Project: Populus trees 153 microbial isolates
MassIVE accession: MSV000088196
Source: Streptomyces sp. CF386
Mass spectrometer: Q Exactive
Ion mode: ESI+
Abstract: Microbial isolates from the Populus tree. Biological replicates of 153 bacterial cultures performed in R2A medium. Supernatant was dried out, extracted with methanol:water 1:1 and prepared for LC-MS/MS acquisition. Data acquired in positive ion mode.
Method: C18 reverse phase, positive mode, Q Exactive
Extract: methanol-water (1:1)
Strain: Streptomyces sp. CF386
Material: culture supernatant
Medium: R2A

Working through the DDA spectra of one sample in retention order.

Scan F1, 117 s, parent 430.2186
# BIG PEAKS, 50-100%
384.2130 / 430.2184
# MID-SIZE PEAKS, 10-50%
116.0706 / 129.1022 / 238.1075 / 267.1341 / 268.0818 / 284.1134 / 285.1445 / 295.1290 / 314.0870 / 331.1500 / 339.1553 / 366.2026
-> C19H32N3O8+; most likely C19H31N3O8 as [M+H]+. No structure assigned. Likely class: Carboxylic acids and derivatives. (p = 0.94).
Peak assignments: 116.0706: C5H10NO2+; 129.1022: C6H13N2O+; 238.1075: C12H16NO4+; 267.1341: C13H19N2O4+; 268.0818: C12H14NO6+; 284.1134: C13H18NO6+; 285.1445: C13H21N2O5+; 295.1290: C14H19N2O5+; 314.0870: C13H16NO8+; 331.1500: C14H23N2O7+; 339.1553: C16H23N2O6+; 366.2026: C18H28N3O5+; 384.2130: C18H30N3O6+; 430.2184: C19H32N3O8+ precursor

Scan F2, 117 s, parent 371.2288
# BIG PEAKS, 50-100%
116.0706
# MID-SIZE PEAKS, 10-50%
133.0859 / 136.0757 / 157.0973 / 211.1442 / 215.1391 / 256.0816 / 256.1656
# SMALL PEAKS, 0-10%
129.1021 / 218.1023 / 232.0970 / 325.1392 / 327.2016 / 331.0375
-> C17H31N4O5+; most likely C17H30N4O5 as [M+H]+. No structure assigned. (p = 0.93).
Peak assignments: 116.0706: C5H10NO2+; 129.1021: C6H13N2O+; 136.0757: C8H10NO+; 157.0973: C7H13N2O2+; 211.1442: C11H19N2O2+; 215.1391: C10H19N2O3+; 218.1023: C9H16NO5+; 256.1656: C12H22N3O3+

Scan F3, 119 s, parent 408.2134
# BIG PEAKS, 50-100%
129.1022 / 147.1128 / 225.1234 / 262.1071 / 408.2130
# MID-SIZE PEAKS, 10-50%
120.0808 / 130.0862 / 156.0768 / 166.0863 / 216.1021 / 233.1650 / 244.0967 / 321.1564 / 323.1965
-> C20H30N3O6+; most likely C20H29N3O6 as [M+H]+. No structure assigned. Likely class: Carboxylic acids and derivatives. (p = 0.99).
Peak assignments: 120.0808: C8H10N+; 129.1022: C6H13N2O+; 130.0862: C6H12NO2+; 147.1128: C6H15N2O2+; 156.0768: C6H10N3O2+; 166.0863: C9H12NO2+; 216.1021: C13H14NO2+; 225.1234: C11H17N2O3+; 233.1650: C14H21N2O+; 244.0967: C14H14NO3+; 262.1071: C14H16NO4+; 321.1564: C17H23NO5+•; 323.1965: C17H27N2O4+; 408.2130: C20H30N3O6+ precursor

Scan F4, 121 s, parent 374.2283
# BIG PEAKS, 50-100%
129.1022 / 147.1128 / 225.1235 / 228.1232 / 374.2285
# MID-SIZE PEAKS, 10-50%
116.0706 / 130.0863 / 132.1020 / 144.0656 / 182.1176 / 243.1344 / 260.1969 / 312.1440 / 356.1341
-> C17H32N3O6+; most likely C17H31N3O6 as [M+H]+. No structure assigned. (p = 0.94).
Peak assignments: 116.0706: C5H10NO2+; 129.1022: C6H13N2O+; 130.0863: C6H12NO2+; 132.1020: C6H14NO2+; 144.0656: C6H10NO3+; 147.1128: C6H15N2O2+; 182.1176: C10H16NO2+; 225.1235: C11H17N2O3+; 228.1232: C11H18NO4+; 243.1344: C11H19N2O4+; 260.1969: C12H26N3O3+; 374.2285: C17H32N3O6+ precursor

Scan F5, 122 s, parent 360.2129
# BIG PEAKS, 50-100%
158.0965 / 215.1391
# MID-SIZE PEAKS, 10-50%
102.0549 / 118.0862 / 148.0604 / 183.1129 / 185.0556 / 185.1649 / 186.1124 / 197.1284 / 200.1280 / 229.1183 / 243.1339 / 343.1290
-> C16H30N3O6+; most likely C16H29N3O6 as [M+H]+. No structure assigned. (p = 0.97).
Peak assignments: 102.0549: C4H8NO2+; 118.0862: C5H12NO2+; 148.0604: C5H10NO4+; 158.0965: C11H12N+; 183.1129: C9H15N2O2+; 185.0556: C7H9N2O4+; 185.1649: C10H21N2O+; 186.1124: C9H16NO3+; 197.1284: C10H17N2O2+; 200.1280: C10H18NO3+; 215.1391: C10H19N2O3+; 229.1183: C10H17N2O4+; 243.1339: C11H19N2O4+

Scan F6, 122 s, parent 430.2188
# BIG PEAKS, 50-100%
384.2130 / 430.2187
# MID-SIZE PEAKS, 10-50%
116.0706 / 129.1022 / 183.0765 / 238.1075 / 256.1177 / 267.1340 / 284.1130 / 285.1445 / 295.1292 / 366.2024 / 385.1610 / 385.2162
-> C19H32N3O8+; most likely C19H31N3O8 as [M+H]+. No structure assigned. Likely class: Carboxylic acids and derivatives. (p = 0.94).
Peak assignments: 116.0706: C5H10NO2+; 129.1022: C6H13N2O+; 183.0765: C8H11N2O3+; 238.1075: C12H16NO4+; 256.1177: C12H18NO5+; 267.1340: C13H19N2O4+; 284.1130: C13H18NO6+; 285.1445: C13H21N2O5+; 295.1292: C14H19N2O5+; 366.2024: C18H28N3O5+; 384.2130: C18H30N3O6+; 385.1610: C17H25N2O8+; 430.2187: C19H32N3O8+ precursor

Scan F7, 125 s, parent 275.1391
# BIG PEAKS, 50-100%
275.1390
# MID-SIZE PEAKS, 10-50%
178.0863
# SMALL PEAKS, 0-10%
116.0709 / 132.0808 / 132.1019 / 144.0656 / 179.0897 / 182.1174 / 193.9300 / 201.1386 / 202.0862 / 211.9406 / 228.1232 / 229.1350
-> C15H19N2O3+; most likely C15H18N2O3 as [M+H]+. No structure assigned. (p = 0.88).
Peak assignments: 116.0709: C5H10NO2+; 132.0808: C9H10N+; 132.1019: C6H14NO2+; 144.0656: C6H10NO3+; 178.0863: C10H12NO2+; 182.1174: C10H16NO2+; 201.1386: C13H17N2+; 202.0862: C12H12NO2+; 275.1390: C15H19N2O3+ precursor
Possible structures for C15H18N2O3 [M+H]+ (probability): O=C(O)C1Cc2ccccc2CN1C(=O)C1CCCN1 0.16; O=C(O)C1c2ccccc2CCN1C(=O)C1CCCN1 0.05; O=C(O)C1CCCN1C(=O)C1Cc2ccccc2CN1 0.03; something else 0.76

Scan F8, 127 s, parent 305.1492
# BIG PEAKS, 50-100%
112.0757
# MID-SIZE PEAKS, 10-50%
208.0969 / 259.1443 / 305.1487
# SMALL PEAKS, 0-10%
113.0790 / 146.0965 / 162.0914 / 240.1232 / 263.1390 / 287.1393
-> C16H21N2O4+; most likely C16H20N2O4 as [M+H]+. No structure assigned. Likely class: Carboxylic acids and derivatives. (p = 0.97).
Peak assignments: 112.0757: C6H10NO+; 208.0969: C11H14NO3+; 259.1443: C15H19N2O2+; 263.1390: C14H19N2O3+; 287.1393: C16H19N2O3+; 305.1487: C16H21N2O4+ precursor
Possible structures for C16H20N2O4 [M+H]+ (probability): CC(=O)N1CCCC1C(=O)NC(Cc1ccccc1)C(=O)O 0.23; CC(=O)NC(Cc1ccccc1)C(=O)N1CCCC1C(=O)O 0.04; something else 0.73

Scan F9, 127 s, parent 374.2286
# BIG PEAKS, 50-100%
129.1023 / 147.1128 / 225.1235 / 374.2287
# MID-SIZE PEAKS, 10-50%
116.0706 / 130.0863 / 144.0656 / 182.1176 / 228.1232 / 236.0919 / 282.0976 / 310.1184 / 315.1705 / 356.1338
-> C17H32N3O6+; most likely C17H31N3O6 as [M+H]+. No structure assigned. (p = 0.94).
Peak assignments: 116.0706: C5H10NO2+; 129.1023: C6H13N2O+; 130.0863: C6H12NO2+; 144.0656: C6H10NO3+; 147.1128: C6H15N2O2+; 182.1176: C10H16NO2+; 225.1235: C11H17N2O3+; 228.1232: C11H18NO4+; 374.2287: C17H32N3O6+ precursor

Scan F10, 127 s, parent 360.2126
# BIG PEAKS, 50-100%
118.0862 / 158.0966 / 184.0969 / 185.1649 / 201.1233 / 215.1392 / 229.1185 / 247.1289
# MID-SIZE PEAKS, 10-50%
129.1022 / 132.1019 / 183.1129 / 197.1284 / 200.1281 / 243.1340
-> C16H30N3O6+; most likely C16H29N3O6 as [M+H]+. No structure assigned. (p = 0.95).
Peak assignments: 118.0862: C5H12NO2+; 129.1022: C6H13N2O+; 132.1019: C6H14NO2+; 158.0966: C11H12N+; 183.1129: C9H15N2O2+; 184.0969: C9H14NO3+; 185.1649: C10H21N2O+; 197.1284: C10H17N2O2+; 200.1281: C10H18NO3+; 201.1233: C9H17N2O3+; 215.1392: C10H19N2O3+; 229.1185: C10H17N2O4+; 243.1340: C11H19N2O4+; 247.1289: C10H19N2O5+

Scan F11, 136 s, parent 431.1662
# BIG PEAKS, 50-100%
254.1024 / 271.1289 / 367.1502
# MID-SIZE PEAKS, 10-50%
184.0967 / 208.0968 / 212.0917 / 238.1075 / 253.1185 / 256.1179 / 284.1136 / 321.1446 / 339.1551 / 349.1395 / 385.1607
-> C18H27N2O10+; most likely C18H26N2O10 as [M+H]+. No structure assigned. Likely class: Carboxylic acids and derivatives. (p = 0.90).
Peak assignments: 184.0967: C9H14NO3+; 208.0968: C11H14NO3+; 212.0917: C10H14NO4+; 238.1075: C12H16NO4+; 253.1185: C12H17N2O4+; 254.1024: C12H16NO5+; 256.1179: C12H18NO5+; 271.1289: C12H19N2O5+; 284.1136: C13H18NO6+; 321.1446: C16H21N2O5+; 339.1551: C16H23N2O6+; 349.1395: C17H21N2O6+; 367.1502: C17H23N2O7+; 385.1607: C17H25N2O8+

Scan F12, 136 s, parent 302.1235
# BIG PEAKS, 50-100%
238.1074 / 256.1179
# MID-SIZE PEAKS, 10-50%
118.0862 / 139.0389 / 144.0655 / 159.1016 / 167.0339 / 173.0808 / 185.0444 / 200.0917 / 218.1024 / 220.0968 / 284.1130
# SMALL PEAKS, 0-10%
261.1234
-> C13H20NO7+; most likely C13H19NO7 as [M+H]+. No structure assigned. Likely class: Carboxylic acids and derivatives. (p = 0.97).
Peak assignments: 118.0862: C5H12NO2+; 139.0389: C7H7O3+; 144.0655: C6H10NO3+; 159.1016: C8H15O3+; 167.0339: C8H7O4+; 173.0808: C8H13O4+; 185.0444: C8H9O5+; 200.0917: C9H14NO4+; 218.1024: C9H16NO5+; 220.0968: C12H14NO3+; 238.1074: C12H16NO4+; 256.1179: C12H18NO5+; 284.1130: C13H18NO6+

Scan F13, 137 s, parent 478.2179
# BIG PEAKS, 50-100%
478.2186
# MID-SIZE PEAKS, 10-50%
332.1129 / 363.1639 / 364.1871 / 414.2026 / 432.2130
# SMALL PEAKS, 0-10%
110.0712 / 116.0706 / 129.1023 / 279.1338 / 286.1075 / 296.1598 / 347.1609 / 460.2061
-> C23H32N3O8+; most likely C23H31N3O8 as [M+H]+. No structure assigned. Likely class: Carboxylic acids and derivatives. (p = 0.96).
Peak assignments: 110.0712: C5H8N3+; 116.0706: C5H10NO2+; 129.1023: C6H13N2O+; 279.1338: C14H19N2O4+; 286.1075: C16H16NO4+; 296.1598: C14H22N3O4+; 332.1129: C17H18NO6+; 347.1609: C18H23N2O5+; 363.1639: C14H25N3O8+•; 364.1871: C18H26N3O5+; 414.2026: C22H28N3O5+; 432.2130: C22H30N3O6+; 478.2186: C23H32N3O8+ precursor

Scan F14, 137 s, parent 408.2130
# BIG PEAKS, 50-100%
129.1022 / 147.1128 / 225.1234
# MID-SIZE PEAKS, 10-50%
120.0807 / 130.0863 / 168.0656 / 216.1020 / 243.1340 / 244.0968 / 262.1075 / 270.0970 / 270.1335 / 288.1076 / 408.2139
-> C20H30N3O6+; most likely C20H29N3O6 as [M+H]+. No structure assigned. Likely class: Carboxylic acids and derivatives. (p = 0.97).
Peak assignments: 120.0807: C8H10N+; 129.1022: C6H13N2O+; 130.0863: C6H12NO2+; 147.1128: C6H15N2O2+; 168.0656: C8H10NO3+; 216.1020: C13H14NO2+; 225.1234: C11H17N2O3+; 243.1340: C11H19N2O4+; 244.0968: C14H14NO3+; 262.1075: C14H16NO4+; 270.0970: C12H16NO6+; 270.1335: C13H20NO5+; 408.2139: C20H30N3O6+ precursor

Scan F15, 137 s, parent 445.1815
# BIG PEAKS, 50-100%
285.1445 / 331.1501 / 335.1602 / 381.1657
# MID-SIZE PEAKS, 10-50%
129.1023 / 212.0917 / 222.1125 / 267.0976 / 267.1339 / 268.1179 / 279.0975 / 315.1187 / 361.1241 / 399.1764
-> C19H29N2O10+; most likely C19H28N2O10 as [M+H]+. No structure assigned. (p = 0.91).
Peak assignments: 129.1023: C6H13N2O+; 212.0917: C10H14NO4+; 222.1125: C12H16NO3+; 267.0976: C12H15N2O5+; 267.1339: C13H19N2O4+; 268.1179: C13H18NO5+; 279.0975: C13H15N2O5+; 285.1445: C13H21N2O5+; 315.1187: C13H19N2O7+; 331.1501: C14H23N2O7+; 335.1602: C17H23N2O5+; 361.1241: C14H21N2O9+; 381.1657: C18H25N2O7+; 399.1764: C18H27N2O8+

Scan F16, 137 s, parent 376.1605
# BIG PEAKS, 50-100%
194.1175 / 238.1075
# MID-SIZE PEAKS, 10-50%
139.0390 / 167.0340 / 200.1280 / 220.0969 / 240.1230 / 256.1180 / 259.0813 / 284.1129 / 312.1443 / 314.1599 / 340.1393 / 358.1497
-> Ion formula C16H26NO9+; adduct and structure open. Likely class: Carboxylic acids and derivatives. (p = 0.99).
Peak assignments: 139.0390: C7H7O3+; 167.0340: C8H7O4+; 194.1175: C11H16NO2+; 200.1280: C10H18NO3+; 238.1075: C12H16NO4+; 240.1230: C12H18NO4+; 256.1180: C12H18NO5+; 259.0813: C11H15O7+; 284.1129: C13H18NO6+; 312.1443: C15H22NO6+; 314.1599: C15H24NO6+; 340.1393: C16H22NO7+; 358.1497: C16H24NO8+

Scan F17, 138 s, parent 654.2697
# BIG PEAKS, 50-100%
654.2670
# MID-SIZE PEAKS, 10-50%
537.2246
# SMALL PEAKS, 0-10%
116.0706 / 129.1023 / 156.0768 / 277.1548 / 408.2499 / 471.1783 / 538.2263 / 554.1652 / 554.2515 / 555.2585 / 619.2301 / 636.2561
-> Level 4: C32H37F2N7O4S | [M+H]+.
Peak assignments: 116.0706: C5H10NO2+; 129.1023: C6H13N2O+; 156.0768: C6H10N3O2+; 554.1652: C27H26F2N5O4S+; 619.2301: C32H33F2N6O3S+; 636.2561: C32H36F2N7O3S+; 654.2670: C32H38F2N7O4S+ precursor

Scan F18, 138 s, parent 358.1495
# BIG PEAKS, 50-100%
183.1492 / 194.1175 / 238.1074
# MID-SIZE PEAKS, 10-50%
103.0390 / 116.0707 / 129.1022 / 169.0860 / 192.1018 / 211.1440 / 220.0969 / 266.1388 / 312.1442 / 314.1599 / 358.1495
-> Ion formula C16H24NO8+; adduct and structure open. (p = 1.00).
Peak assignments: 103.0390: C4H7O3+; 116.0707: C5H10NO2+; 169.0860: C9H13O3+; 192.1018: C11H14NO2+; 194.1175: C11H16NO2+; 220.0969: C12H14NO3+; 238.1074: C12H16NO4+; 266.1388: C14H20NO4+; 312.1442: C15H22NO6+; 314.1599: C15H24NO6+; 358.1495: C16H24NO8+ precursor

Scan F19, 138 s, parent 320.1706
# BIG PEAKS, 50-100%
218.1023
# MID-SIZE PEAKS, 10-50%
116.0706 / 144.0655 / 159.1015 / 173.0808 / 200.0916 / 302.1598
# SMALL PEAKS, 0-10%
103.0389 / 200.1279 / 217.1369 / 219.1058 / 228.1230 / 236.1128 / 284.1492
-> C14H26NO7+; most likely C14H25NO7 as [M+H]+. No structure assigned. Likely class: Carboxylic acids and derivatives. (p = 0.89).
Peak assignments: 116.0706: C5H10NO2+; 144.0655: C6H10NO3+; 159.1015: C8H15O3+; 173.0808: C8H13O4+; 200.0916: C9H14NO4+; 200.1279: C10H18NO3+; 218.1023: C9H16NO5+; 228.1230: C11H18NO4+; 236.1128: C9H18NO6+; 284.1492: C14H22NO5+; 302.1598: C14H24NO6+

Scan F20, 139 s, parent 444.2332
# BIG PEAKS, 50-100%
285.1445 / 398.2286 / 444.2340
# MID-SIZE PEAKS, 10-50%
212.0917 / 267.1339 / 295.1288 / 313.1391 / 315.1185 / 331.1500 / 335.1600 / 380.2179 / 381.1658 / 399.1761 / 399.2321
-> C20H34N3O8+; most likely C20H33N3O8 as [M+H]+. No structure assigned. Likely class: Carboxylic acids and derivatives. (p = 0.91).
Peak assignments: 212.0917: C10H14NO4+; 267.1339: C13H19N2O4+; 285.1445: C13H21N2O5+; 295.1288: C14H19N2O5+; 313.1391: C14H21N2O6+; 315.1185: C13H19N2O7+; 331.1500: C14H23N2O7+; 335.1600: C17H23N2O5+; 380.2179: C19H30N3O5+; 381.1658: C18H25N2O7+; 398.2286: C19H32N3O6+; 399.1761: C18H27N2O8+; 444.2340: C20H34N3O8+ precursor

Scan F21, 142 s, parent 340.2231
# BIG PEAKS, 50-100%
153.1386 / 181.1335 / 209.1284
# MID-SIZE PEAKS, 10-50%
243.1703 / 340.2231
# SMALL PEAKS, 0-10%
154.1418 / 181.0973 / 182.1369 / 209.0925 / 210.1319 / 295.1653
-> C17H30N3O4+; most likely C17H29N3O4 as [M+H]+. No structure assigned. (p = 0.98).
Peak assignments: 153.1386: C9H17N2+; 181.1335: C10H17N2O+; 209.1284: C11H17N2O2+; 243.1703: C12H23N2O3+; 340.2231: C17H30N3O4+ precursor

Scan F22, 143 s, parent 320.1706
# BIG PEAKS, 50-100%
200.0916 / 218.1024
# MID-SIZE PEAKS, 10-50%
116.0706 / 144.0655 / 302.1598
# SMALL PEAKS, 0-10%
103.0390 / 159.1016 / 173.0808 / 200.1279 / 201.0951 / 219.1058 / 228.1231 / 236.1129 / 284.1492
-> C14H26NO7+; most likely C14H25NO7 as [M+H]+. No structure assigned. Likely class: Carboxylic acids and derivatives. (p = 0.89).
Peak assignments: 103.0390: C4H7O3+; 116.0706: C5H10NO2+; 144.0655: C6H10NO3+; 159.1016: C8H15O3+; 173.0808: C8H13O4+; 200.0916: C9H14NO4+; 200.1279: C10H18NO3+; 218.1024: C9H16NO5+; 228.1231: C11H18NO4+; 236.1129: C9H18NO6+; 284.1492: C14H22NO5+; 302.1598: C14H24NO6+

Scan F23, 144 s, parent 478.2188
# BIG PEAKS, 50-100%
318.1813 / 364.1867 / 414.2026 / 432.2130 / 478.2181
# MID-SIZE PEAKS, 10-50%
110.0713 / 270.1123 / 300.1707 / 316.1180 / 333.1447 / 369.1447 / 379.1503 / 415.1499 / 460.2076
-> C23H32N3O8+; most likely C23H31N3O8 as [M+H]+. No structure assigned. Likely class: Carboxylic acids and derivatives. (p = 0.91).
Peak assignments: 110.0713: C5H8N3+; 270.1123: C16H16NO3+; 300.1707: C17H22N3O2+; 316.1180: C17H18NO5+; 318.1813: C17H24N3O3+; 333.1447: C17H21N2O5+; 364.1867: C18H26N3O5+; 369.1447: C20H21N2O5+; 379.1503: C18H23N2O7+; 414.2026: C22H28N3O5+; 415.1499: C21H23N2O7+; 432.2130: C22H30N3O6+; 460.2076: C23H30N3O7+; 478.2181: C23H32N3O8+ precursor

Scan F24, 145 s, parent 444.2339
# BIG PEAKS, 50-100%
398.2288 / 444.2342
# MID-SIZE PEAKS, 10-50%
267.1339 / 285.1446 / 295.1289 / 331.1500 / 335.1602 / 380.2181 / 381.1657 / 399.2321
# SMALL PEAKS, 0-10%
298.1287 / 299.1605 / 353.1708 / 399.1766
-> C20H34N3O8+; most likely C20H33N3O8 as [M+H]+. No structure assigned. Likely class: Carboxylic acids and derivatives. (p = 0.93).
Peak assignments: 267.1339: C13H19N2O4+; 285.1446: C13H21N2O5+; 295.1289: C14H19N2O5+; 298.1287: C14H20NO6+; 299.1605: C14H23N2O5+; 331.1500: C14H23N2O7+; 335.1602: C17H23N2O5+; 353.1708: C17H25N2O6+; 380.2181: C19H30N3O5+; 381.1657: C18H25N2O7+; 398.2288: C19H32N3O6+; 399.1766: C18H27N2O8+; 444.2342: C20H34N3O8+ precursor

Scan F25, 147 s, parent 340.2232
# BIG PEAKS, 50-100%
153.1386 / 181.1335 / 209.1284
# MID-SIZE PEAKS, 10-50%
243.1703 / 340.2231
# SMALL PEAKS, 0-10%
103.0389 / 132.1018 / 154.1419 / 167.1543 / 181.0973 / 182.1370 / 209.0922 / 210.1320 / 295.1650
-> C17H30N3O4+; most likely C17H29N3O4 as [M+H]+. No structure assigned. (p = 0.98).
Peak assignments: 153.1386: C9H17N2+; 181.0973: C9H13N2O2+; 181.1335: C10H17N2O+; 209.0922: C10H13N2O3+; 209.1284: C11H17N2O2+; 243.1703: C12H23N2O3+; 340.2231: C17H30N3O4+ precursor

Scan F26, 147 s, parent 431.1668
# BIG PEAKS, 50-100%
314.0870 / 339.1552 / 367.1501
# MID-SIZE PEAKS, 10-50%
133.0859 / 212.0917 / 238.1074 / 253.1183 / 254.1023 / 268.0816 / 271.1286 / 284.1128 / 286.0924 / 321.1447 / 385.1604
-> Best ion formula, uncertain: C18H27N2O10+. (p = 0.67).
Peak assignments: 133.0859: C6H13O3+; 212.0917: C10H14NO4+; 238.1074: C12H16NO4+; 253.1183: C12H17N2O4+; 254.1023: C12H16NO5+; 268.0816: C12H14NO6+; 271.1286: C12H19N2O5+; 284.1128: C13H18NO6+; 286.0924: C12H16NO7+; 314.0870: C13H16NO8+; 321.1447: C16H21N2O5+; 339.1552: C16H23N2O6+; 367.1501: C17H23N2O7+; 385.1604: C17H25N2O8+

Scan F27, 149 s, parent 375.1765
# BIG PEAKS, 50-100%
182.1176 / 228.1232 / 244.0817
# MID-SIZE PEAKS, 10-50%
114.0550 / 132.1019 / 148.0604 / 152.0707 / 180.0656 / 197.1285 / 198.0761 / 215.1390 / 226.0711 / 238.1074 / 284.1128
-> C16H27N2O8+; most likely C16H26N2O8 as [M+H]+. No structure assigned. Likely class: Carboxylic acids and derivatives. (p = 0.96).
Peak assignments: 114.0550: C5H8NO2+; 132.1019: C6H14NO2+; 148.0604: C5H10NO4+; 152.0707: C8H10NO2+; 180.0656: C9H10NO3+; 182.1176: C10H16NO2+; 197.1285: C10H17N2O2+; 198.0761: C9H12NO4+; 215.1390: C10H19N2O3+; 226.0711: C10H12NO5+; 228.1232: C11H18NO4+; 238.1074: C12H16NO4+; 244.0817: C10H14NO6+; 284.1128: C13H18NO6+

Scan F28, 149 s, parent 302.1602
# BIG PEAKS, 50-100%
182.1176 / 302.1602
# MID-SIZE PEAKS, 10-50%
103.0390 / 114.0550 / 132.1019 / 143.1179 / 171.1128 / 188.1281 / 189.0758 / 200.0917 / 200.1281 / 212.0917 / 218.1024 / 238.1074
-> Best ion formula, uncertain: C14H24NO6+. (p = 0.76).
Peak assignments: 103.0390: C4H7O3+; 114.0550: C5H8NO2+; 132.1019: C6H14NO2+; 182.1176: C10H16NO2+; 188.1281: C9H18NO3+; 189.0758: C8H13O5+; 200.0917: C9H14NO4+; 200.1281: C10H18NO3+; 212.0917: C10H14NO4+; 218.1024: C9H16NO5+; 238.1074: C12H16NO4+; 302.1602: C14H24NO6+ precursor

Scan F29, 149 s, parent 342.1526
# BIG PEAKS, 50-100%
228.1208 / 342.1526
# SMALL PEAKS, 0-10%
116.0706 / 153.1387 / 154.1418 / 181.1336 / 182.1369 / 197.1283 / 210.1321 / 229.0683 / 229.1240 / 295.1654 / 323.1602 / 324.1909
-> C14H25NNaO7+; most likely C14H25NO7 as [M+Na]+. No structure assigned. Likely class: Carboxylic acids and derivatives. Another ion of the same compound would help confirm this. (p = 0.93).
Peak assignments: 228.1208: C9H19NNaO4+; 342.1526: C14H25NNaO7+ precursor

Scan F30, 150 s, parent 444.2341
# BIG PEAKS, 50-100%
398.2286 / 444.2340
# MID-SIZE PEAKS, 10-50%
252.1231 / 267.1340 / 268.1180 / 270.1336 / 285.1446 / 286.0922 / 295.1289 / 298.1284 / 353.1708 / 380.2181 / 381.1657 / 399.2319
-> C20H34N3O8+; most likely C20H33N3O8 as [M+H]+. No structure assigned. Likely class: Carboxylic acids and derivatives. (p = 0.93).
Peak assignments: 252.1231: C13H18NO4+; 267.1340: C13H19N2O4+; 268.1180: C13H18NO5+; 270.1336: C13H20NO5+; 285.1446: C13H21N2O5+; 286.0922: C12H16NO7+; 295.1289: C14H19N2O5+; 298.1284: C14H20NO6+; 353.1708: C17H25N2O6+; 380.2181: C19H30N3O5+; 381.1657: C18H25N2O7+; 398.2286: C19H32N3O6+; 444.2340: C20H34N3O8+ precursor
